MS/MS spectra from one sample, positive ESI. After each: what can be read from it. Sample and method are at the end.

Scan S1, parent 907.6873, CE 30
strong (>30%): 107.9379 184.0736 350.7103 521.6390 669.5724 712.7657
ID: No annotation. Observed at 570 s.

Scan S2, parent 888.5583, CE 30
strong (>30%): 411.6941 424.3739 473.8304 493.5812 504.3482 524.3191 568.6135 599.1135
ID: Not annotated. Observed at 573 s.

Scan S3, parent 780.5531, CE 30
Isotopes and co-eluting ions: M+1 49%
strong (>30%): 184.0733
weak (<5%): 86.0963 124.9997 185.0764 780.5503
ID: C44H79NO8P+; most likely C44H78NO8P as [M+H]+. No structure assigned. Class: Glycerophospholipids. (p = 1.00). Observed at 570 s.
Peaks:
780.5503 C44H79NO8P+ precursor
184.0733 C5H15NO4P+

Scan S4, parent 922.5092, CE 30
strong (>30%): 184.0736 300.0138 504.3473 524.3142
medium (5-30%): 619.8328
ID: Unknown. Observed at 573 s.

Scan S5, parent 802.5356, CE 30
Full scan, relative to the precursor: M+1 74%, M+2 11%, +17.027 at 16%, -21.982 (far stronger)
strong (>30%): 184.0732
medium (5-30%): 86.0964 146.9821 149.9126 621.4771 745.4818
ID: Ion formula C44H78NNaO8P+; adduct and structure open. Class: Glycerophospholipids. This ion alone may not settle the call. (p = 0.95). Observed at 571 s.
Peaks:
146.9821 C2H5NaO4P+
86.0964 C5H12N+

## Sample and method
Sample origin: Caenorhabditis elegans
MS platform: Thermo Orbitrap ID-X Tribrid
Time: day 1 adult
Medium: NGM plates with OP50, 51 mM NaCl
Material: whole worms (day 1 adults)
Method: positive mode lipidomics, C18
Genotype: osm-8(dr170) mutant
This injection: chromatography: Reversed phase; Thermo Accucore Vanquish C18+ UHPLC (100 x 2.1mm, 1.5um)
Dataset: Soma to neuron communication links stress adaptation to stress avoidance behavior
